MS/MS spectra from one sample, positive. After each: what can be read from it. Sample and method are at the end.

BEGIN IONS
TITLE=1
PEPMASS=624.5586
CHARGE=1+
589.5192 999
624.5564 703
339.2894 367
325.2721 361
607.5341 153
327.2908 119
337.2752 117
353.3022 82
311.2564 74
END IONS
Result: Lipid: DG 17:1_18:1 (C38H70O5, [M+NH4]+). Retention time: 7.8 min.
Fragment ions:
- m/z 624.5564 C38H74NO5+ (precursor)
- m/z 589.5192 C38H69O4+ loss of H2O + NH3
- m/z 353.3022 C22H41O3+
- m/z 339.2894 C21H39O3+
- m/z 327.2908 C20H39O3+
- m/z 325.2721 C20H37O3+
- m/z 311.2564 C19H35O3+

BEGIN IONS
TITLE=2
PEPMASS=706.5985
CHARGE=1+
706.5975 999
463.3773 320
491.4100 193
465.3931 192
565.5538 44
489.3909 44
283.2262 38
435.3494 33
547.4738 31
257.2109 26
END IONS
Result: [M+NH4]+ of TG 40:3, C43H76O6 (rule-based lipid annotation). Retention time: 8.7 min.
Fragment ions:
- m/z 706.5975 C43H80NO6+ (precursor)
- m/z 565.5538 C37H73O3+
- m/z 547.4738 C35H63O4+
- m/z 491.4100 C31H55O4+
- m/z 489.3909 C31H53O4+
- m/z 465.3931 C29H53O4+
- m/z 463.3773 C29H51O4+
- m/z 283.2262 C17H31O3+
- m/z 257.2109 C15H29O3+

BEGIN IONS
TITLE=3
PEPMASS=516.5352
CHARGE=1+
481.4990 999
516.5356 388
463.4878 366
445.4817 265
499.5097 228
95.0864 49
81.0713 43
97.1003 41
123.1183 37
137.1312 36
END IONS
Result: Likely formula C32H66O3 ([M+NH4]+, ion C32H70NO3+). Retention time: 8.0 min.
Fragment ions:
- m/z 516.5356 C32H70NO3+ (precursor)
- m/z 499.5097 C32H67O3+ loss of NH3
- m/z 481.4990 C32H65O2+ loss of H2O + NH3
- m/z 463.4878 C32H63O+ loss of 2 H2O + NH3
- m/z 97.1003 C7H13+
- m/z 95.0864 C7H11+

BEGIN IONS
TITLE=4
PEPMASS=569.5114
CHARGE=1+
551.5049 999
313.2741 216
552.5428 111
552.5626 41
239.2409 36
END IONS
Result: Best ion formula, uncertain: C35H69O5+. Retention time: 8.0 min.
Fragment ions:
- m/z 551.5049 C35H67O4+ loss of H2O
- m/z 313.2741 C19H37O3+

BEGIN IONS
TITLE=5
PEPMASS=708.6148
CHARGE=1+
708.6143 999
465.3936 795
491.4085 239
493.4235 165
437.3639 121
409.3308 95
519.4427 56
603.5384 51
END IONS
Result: triacylglycerol; TG 40:2; C43H78O6; [M+NH4]+. Retention time: 8.9 min.
Fragment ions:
- m/z 708.6143 C43H82NO6+ (precursor)
- m/z 519.4427 C33H59O4+
- m/z 493.4235 C31H57O4+
- m/z 491.4085 C31H55O4+
- m/z 465.3936 C29H53O4+
- m/z 437.3639 C27H49O4+
- m/z 409.3308 C25H45O4+

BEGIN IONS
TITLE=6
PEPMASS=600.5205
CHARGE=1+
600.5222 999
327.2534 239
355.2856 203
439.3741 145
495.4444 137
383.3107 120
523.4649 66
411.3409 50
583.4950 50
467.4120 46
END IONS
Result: Ion formula C35H70NO6+; adduct and structure open. Retention time: 7.8 min.
Fragment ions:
- m/z 600.5222 C35H70NO6+ (precursor)
- m/z 583.4950 C35H67O6+ loss of NH3
- m/z 495.4444 C34H57NO+•
- m/z 355.2856 C21H39O4+
- m/z 327.2534 C19H35O4+

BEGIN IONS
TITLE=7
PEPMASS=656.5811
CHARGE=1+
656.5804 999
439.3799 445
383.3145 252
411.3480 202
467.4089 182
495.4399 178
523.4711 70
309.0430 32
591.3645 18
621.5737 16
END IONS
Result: Lipid: TG 36:0 (C39H74O6, [M+NH4]+). Retention time: 8.7 min.
Fragment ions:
- m/z 656.5804 C39H78NO6+ (precursor)
- m/z 523.4711 C33H63O4+
- m/z 495.4399 C31H59O4+
- m/z 467.4089 C29H55O4+
- m/z 439.3799 C27H51O4+
- m/z 411.3480 C25H47O4+
- m/z 383.3145 C23H43O4+

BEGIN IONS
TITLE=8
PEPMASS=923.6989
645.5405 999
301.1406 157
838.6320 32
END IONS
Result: Unassigned. Retention time: 8.5 min.

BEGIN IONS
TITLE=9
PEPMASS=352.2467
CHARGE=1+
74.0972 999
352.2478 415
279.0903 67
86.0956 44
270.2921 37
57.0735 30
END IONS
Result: Ion formula C20H34NO4+; adduct and structure open. Retention time: 7.9 min.
Fragment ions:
- m/z 352.2478 C20H34NO4+ (precursor)
- m/z 86.0956 C5H12N+
- m/z 74.0972 C4H12N+

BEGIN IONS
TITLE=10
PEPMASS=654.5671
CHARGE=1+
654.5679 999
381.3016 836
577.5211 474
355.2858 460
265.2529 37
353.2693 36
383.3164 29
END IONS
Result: Likely formula C39H72O6 ([M+NH4]+, ion C39H76NO6+). Retention time: 8.4 min.
Fragment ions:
- m/z 654.5679 C39H76NO6+ (precursor)
- m/z 577.5211 C37H69O4+ loss of C2H7NO2
- m/z 381.3016 C23H41O4+
- m/z 355.2858 C21H39O4+
- m/z 353.2693 C21H37O4+
- m/z 265.2529 C18H33O+

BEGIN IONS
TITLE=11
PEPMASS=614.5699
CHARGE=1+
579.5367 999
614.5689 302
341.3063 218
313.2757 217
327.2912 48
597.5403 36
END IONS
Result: Ion formula C37H76NO5+; adduct and structure open. Retention time: 8.4 min.
Fragment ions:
- m/z 614.5689 C37H76NO5+ (precursor)
- m/z 579.5367 C37H71O4+ loss of H2O + NH3
- m/z 341.3063 C21H41O3+
- m/z 313.2757 C22H35N+•

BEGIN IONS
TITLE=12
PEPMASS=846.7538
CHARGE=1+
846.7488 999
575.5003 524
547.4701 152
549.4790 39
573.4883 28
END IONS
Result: triacylglycerol; TG 50:3; C53H96O6; [M+NH4]+. Retention time: 8.5 min.
Fragment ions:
- m/z 846.7488 C53H100NO6+ (precursor)
- m/z 575.5003 C37H67O4+
- m/z 573.4883 C37H65O4+
- m/z 547.4701 C35H63O4+

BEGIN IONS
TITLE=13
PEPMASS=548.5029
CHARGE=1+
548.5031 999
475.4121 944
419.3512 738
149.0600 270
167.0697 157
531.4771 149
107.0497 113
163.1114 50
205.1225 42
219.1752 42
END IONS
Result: Ion formula C35H66NO3+; adduct and structure open. Class: Fatty Acyls. Retention time: 8.2 min.
Fragment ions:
- m/z 548.5031 C35H66NO3+ (precursor)
- m/z 531.4771 C35H63O3+ loss of NH3
- m/z 475.4121 C31H55O3+ loss of C4H11N
- m/z 419.3512 C27H47O3+
- m/z 219.1752 C15H23O+
- m/z 205.1225 C13H17O2+
- m/z 167.0697 C9H11O3+
- m/z 163.1114 C11H15O+
- m/z 149.0600 C9H9O2+
- m/z 107.0497 C7H7O+

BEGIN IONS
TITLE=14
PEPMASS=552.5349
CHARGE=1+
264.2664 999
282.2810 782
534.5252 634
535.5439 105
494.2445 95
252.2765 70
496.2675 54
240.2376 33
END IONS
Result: Level 3: Cer 18:1;O2/17:0 | C35H69NO3 | [M+H]+. Retention time: 7.9 min.
Fragment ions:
- m/z 534.5252 C35H68NO2+ loss of H2O

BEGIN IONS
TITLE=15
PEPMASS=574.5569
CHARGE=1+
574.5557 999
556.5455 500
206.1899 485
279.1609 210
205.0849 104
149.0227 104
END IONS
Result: Ion formula C38H72NO2+; adduct and structure open. Retention time: 7.9 min.
Fragment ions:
- m/z 574.5557 C38H72NO2+ (precursor)
- m/z 556.5455 C38H70NO+ loss of H2O
- m/z 206.1899 C14H24N+

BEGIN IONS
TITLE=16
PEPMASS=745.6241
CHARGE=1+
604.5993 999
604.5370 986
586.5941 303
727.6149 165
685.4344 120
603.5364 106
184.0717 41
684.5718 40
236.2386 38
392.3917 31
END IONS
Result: Likely formula C42H85N2O6P ([M+H]+, ion C42H86N2O6P+). Class: Organic phosphoric acids and derivatives. Retention time: 8.0 min.
Fragment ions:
- m/z 727.6149 C42H84N2O5P+ loss of H2O
- m/z 604.5993 C40H78NO2+
- m/z 586.5941 C40H76NO+

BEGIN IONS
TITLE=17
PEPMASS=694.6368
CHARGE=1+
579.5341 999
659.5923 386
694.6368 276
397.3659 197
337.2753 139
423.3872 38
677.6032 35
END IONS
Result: Likely formula C43H80O5 ([M+NH4]+, ion C43H84NO5+). Class: Glycerolipids. Retention time: 9.0 min.
Fragment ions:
- m/z 694.6368 C43H84NO5+ (precursor)
- m/z 659.5923 C43H79O4+ loss of H2O + NH3
- m/z 579.5341 C37H71O4+
- m/z 397.3659 C25H49O3+

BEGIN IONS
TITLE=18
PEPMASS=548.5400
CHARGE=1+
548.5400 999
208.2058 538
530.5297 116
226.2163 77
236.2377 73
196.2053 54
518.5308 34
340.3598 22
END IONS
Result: Ion formula C36H70NO2+; adduct and structure open. Class: Sphingolipids. Retention time: 7.5 min.
Fragment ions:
- m/z 548.5400 C36H70NO2+ (precursor)
- m/z 530.5297 C36H68NO+ loss of H2O
- m/z 518.5308 C35H68NO+ loss of CH2O
- m/z 236.2377 C16H30N+
- m/z 226.2163 C14H28NO+
- m/z 208.2058 C14H26N+
- m/z 196.2053 C13H26N+

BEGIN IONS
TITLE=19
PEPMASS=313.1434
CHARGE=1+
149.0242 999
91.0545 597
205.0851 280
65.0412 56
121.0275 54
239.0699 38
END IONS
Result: Ion formula C19H21O4+; adduct and structure open. Class: Benzene and substituted derivatives. Retention time: 8.2 min.
Fragment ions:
- m/z 205.0851 C12H13O3+
- m/z 149.0242 C8H5O3+
- m/z 121.0275 C7H5O2+
- m/z 91.0545 C7H7+

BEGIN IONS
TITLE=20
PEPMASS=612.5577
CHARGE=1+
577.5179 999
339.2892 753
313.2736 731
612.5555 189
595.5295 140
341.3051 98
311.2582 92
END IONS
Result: Fragments are those of a diacylglycerol. Mass fits DG 16:0_18:1, C37H70O5, as [M+NH4]+. Double-bond positions are not determined. Retention time: 8.0 min.
Fragment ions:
- m/z 612.5555 C37H74NO5+ (precursor)
- m/z 595.5295 C37H71O5+ loss of NH3
- m/z 577.5179 C37H69O4+ loss of H2O + NH3
- m/z 341.3051 C21H41O3+
- m/z 339.2892 C21H39O3+
- m/z 313.2736 C19H37O3+
- m/z 311.2582 C19H35O3+

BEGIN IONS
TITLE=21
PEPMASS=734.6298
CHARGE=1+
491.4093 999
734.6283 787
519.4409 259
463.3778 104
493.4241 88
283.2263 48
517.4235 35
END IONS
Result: triacylglycerol; TG 42:3; C45H80O6; [M+NH4]+. Retention time: 9.0 min.
Fragment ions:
- m/z 734.6283 C45H84NO6+ (precursor)
- m/z 519.4409 C33H59O4+
- m/z 493.4241 C31H57O4+
- m/z 491.4093 C31H55O4+
- m/z 463.3778 C29H51O4+
- m/z 283.2263 C17H31O3+

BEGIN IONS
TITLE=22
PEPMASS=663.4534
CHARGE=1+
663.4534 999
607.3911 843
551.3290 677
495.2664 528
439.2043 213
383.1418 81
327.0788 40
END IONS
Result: [M+H]+, C42H63O4P, CC(C)(C)c1ccc(OP(=O)(Oc2ccc(C(C)(C)C)cc2C(C)(C)C)Oc2ccc(C(C)(C)C)cc2C(C)(C)C)c(C(C)(C)C)c1, Tris(2,4-di-tert-butylphenyl)phosphate [level 2]. Retention time: 7.6 min.
Fragment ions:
- m/z 663.4534 C42H64O4P+ (precursor)
- m/z 607.3911 C38H56O4P+ loss of C4H8
- m/z 551.3290 C34H48O4P+
- m/z 495.2664 C30H40O4P+
- m/z 439.2043 C26H32O4P+
- m/z 383.1418 C22H24O4P+

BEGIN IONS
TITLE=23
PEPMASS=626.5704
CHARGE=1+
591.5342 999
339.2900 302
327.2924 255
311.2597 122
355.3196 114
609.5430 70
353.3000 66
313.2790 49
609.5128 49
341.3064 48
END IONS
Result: Ion formula C38H76NO5+; adduct and structure open. Retention time: 8.3 min.
Fragment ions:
- m/z 609.5430 C38H73O5+ loss of NH3
- m/z 591.5342 C38H71O4+ loss of H2O + NH3
- m/z 355.3196 C22H43O3+
- m/z 341.3064 C21H41O3+
- m/z 339.2900 C21H39O3+
- m/z 327.2924 C23H37N+•

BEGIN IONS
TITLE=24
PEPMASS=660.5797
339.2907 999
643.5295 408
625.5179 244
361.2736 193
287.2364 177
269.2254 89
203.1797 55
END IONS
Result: No annotation. Retention time: 7.7 min.

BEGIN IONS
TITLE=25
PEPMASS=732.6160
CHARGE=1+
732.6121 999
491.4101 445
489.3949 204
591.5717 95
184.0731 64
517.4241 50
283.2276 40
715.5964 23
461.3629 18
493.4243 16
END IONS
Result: triacylglycerol; TG 42:4; C45H78O6; [M+NH4]+. Retention time: 8.7 min.
Fragment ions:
- m/z 732.6121 C45H82NO6+ (precursor)
- m/z 591.5717 C39H75O3+
- m/z 517.4241 C33H57O4+
- m/z 491.4101 C31H55O4+
- m/z 489.3949 C31H53O4+
- m/z 461.3629 C29H49O4+
- m/z 283.2276 C17H31O3+

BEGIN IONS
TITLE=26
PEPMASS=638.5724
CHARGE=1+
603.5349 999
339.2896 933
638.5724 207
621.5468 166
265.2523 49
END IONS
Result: Fragments are those of a diacylglycerol. Mass fits DG 18:1_18:1, C39H72O5, as [M+NH4]+. Retention time: 8.0 min.
Fragment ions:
- m/z 638.5724 C39H76NO5+ (precursor)
- m/z 621.5468 C39H73O5+ loss of NH3
- m/z 603.5349 C39H71O4+ loss of H2O + NH3
- m/z 339.2896 C21H39O3+
- m/z 265.2523 C18H33O+

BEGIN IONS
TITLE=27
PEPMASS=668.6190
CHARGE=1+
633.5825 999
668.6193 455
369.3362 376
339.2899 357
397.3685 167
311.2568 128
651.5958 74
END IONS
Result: [M+NH4]+ of DG 38:1, C41H78O5 (rule-based lipid annotation). Retention time: 8.9 min.
Fragment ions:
- m/z 668.6193 C41H82NO5+ (precursor)
- m/z 651.5958 C41H79O5+ loss of NH3
- m/z 633.5825 C41H77O4+ loss of H2O + NH3
- m/z 397.3685 C25H49O3+
- m/z 369.3362 C23H45O3+
- m/z 339.2899 C21H39O3+
- m/z 311.2568 C19H35O3+

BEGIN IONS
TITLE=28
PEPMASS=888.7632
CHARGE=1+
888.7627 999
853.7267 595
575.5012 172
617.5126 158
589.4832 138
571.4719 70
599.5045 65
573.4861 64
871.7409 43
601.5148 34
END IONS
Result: Likely formula C55H98O7 ([M+NH4]+, ion C55H102NO7+). Retention time: 9.0 min.
Fragment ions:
- m/z 888.7627 C55H102NO7+ (precursor)
- m/z 871.7409 C55H99O7+ loss of NH3
- m/z 853.7267 C55H97O6+ loss of H2O + NH3
- m/z 617.5126 C39H69O5+
- m/z 601.5148 C39H69O4+
- m/z 599.5045 C39H67O4+
- m/z 589.4832 C37H65O5+
- m/z 575.5012 C37H67O4+
- m/z 573.4861 C37H65O4+
- m/z 571.4719 C37H63O4+

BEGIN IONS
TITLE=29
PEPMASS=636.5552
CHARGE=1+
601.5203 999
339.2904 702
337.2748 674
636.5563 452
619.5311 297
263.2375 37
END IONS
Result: Level 3: DG 18:1_18:2 | C39H70O5 | [M+NH4]+. Retention time: 7.7 min.
Fragment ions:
- m/z 636.5563 C39H74NO5+ (precursor)
- m/z 619.5311 C39H71O5+ loss of NH3
- m/z 601.5203 C39H69O4+ loss of H2O + NH3
- m/z 339.2904 C21H39O3+
- m/z 337.2748 C21H37O3+

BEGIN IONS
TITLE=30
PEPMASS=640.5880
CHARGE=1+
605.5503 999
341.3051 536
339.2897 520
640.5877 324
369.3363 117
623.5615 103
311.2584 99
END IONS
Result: Head-group and chain ions give diacylglycerol: DG 18:0_18:1, C39H74O5, [M+NH4]+. Retention time: 8.5 min.
Fragment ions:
- m/z 640.5877 C39H78NO5+ (precursor)
- m/z 623.5615 C39H75O5+ loss of NH3
- m/z 605.5503 C39H73O4+ loss of H2O + NH3
- m/z 369.3363 C23H45O3+
- m/z 341.3051 C21H41O3+
- m/z 339.2897 C21H39O3+
- m/z 311.2584 C19H35O3+

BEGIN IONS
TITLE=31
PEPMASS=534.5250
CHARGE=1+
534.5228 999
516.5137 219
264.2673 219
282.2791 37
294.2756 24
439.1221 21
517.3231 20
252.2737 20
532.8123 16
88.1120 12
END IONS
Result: Lipid: Cer 18:1;O2/17:0 (C35H69NO3, [M+H-H2O]+). Retention time: 8.5 min.
Fragment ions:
- m/z 534.5228 C35H68NO2+ (precursor)
- m/z 516.5137 C35H66NO+ loss of H2O
- m/z 282.2791 C18H36NO+
- m/z 264.2673 C18H34N+
- m/z 88.1120 C5H14N+

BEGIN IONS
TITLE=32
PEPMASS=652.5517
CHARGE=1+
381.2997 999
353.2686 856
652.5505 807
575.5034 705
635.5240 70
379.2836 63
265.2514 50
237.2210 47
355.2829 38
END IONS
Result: Likely formula C39H70O6 ([M+NH4]+, ion C39H74NO6+). Retention time: 8.0 min.
Fragment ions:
- m/z 652.5505 C39H74NO6+ (precursor)
- m/z 635.5240 C39H71O6+ loss of NH3
- m/z 575.5034 C37H67O4+ loss of C2H7NO2
- m/z 381.2997 C23H41O4+
- m/z 379.2836 C23H39O4+
- m/z 353.2686 C21H37O4+
- m/z 265.2514 C18H33O+
- m/z 237.2210 C16H29O+

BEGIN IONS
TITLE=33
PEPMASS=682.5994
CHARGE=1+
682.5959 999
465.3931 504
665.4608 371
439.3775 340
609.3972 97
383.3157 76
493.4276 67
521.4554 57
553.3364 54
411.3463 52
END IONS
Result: triacylglycerol; TG 38:1; C41H76O6; [M+NH4]+. Retention time: 8.8 min.
Fragment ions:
- m/z 682.5959 C41H80NO6+ (precursor)
- m/z 521.4554 C33H61O4+
- m/z 493.4276 C31H57O4+
- m/z 465.3931 C29H53O4+
- m/z 439.3775 C27H51O4+
- m/z 411.3463 C25H47O4+
- m/z 383.3157 C23H43O4+

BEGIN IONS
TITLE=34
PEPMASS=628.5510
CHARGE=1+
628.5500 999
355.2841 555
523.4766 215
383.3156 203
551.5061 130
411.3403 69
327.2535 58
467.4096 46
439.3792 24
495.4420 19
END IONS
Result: Ion formula C37H74NO6+; adduct and structure open. Class: Glycerolipids. Retention time: 8.4 min.
Fragment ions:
- m/z 628.5500 C37H74NO6+ (precursor)
- m/z 551.5061 C35H67O4+ loss of C2H7NO2
- m/z 523.4766 C36H61NO+•
- m/z 467.4096 C29H55O4+
- m/z 439.3792 C27H51O4+
- m/z 383.3156 C23H43O4+
- m/z 355.2841 C21H39O4+
- m/z 327.2535 C19H35O4+

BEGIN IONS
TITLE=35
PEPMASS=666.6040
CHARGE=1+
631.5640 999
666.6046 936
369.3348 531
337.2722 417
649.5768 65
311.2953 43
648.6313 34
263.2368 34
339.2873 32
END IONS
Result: Head-group and chain ions give diacylglycerol: DG 18:2_20:0, C41H76O5, [M+NH4]+. Retention time: 8.6 min.
Fragment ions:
- m/z 666.6046 C41H80NO5+ (precursor)
- m/z 649.5768 C41H77O5+ loss of NH3
- m/z 631.5640 C41H75O4+ loss of H2O + NH3
- m/z 369.3348 C23H45O3+
- m/z 337.2722 C21H37O3+
- m/z 311.2953 C20H39O2+

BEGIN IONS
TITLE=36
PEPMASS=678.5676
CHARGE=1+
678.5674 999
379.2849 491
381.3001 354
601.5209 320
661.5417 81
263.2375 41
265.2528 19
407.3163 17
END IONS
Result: Best ion formula, uncertain: C41H76NO6+. Retention time: 8.1 min.
Fragment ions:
- m/z 678.5674 C41H76NO6+ (precursor)
- m/z 661.5417 C41H73O6+ loss of NH3
- m/z 601.5209 C39H69O4+ loss of C2H7NO2
- m/z 381.3001 C23H41O4+
- m/z 379.2849 C23H39O4+
- m/z 263.2375 C18H31O+

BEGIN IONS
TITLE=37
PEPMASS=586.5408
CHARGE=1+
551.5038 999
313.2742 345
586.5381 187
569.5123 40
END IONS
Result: Lipid: DG 16:0_16:0 (C35H68O5, [M+NH4]+). Retention time: 8.0 min.
Fragment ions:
- m/z 586.5381 C35H72NO5+ (precursor)
- m/z 569.5123 C35H69O5+ loss of NH3
- m/z 551.5038 C35H67O4+ loss of H2O + NH3
- m/z 313.2742 C19H37O3+

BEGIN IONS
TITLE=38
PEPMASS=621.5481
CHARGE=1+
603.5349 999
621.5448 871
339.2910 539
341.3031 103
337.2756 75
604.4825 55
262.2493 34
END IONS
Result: Tentative: DG 18:1_18:1 (C39H72O5, [M+H]+). Retention time: 8.1 min.
Fragment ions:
- m/z 621.5448 C39H73O5+ (precursor)
- m/z 603.5349 C39H71O4+ loss of H2O
- m/z 339.2910 C21H39O3+

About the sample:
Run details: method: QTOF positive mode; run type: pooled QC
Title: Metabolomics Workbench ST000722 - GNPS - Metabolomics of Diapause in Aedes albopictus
Tags: Metabolomics Workbench, ST000722, MS analysis
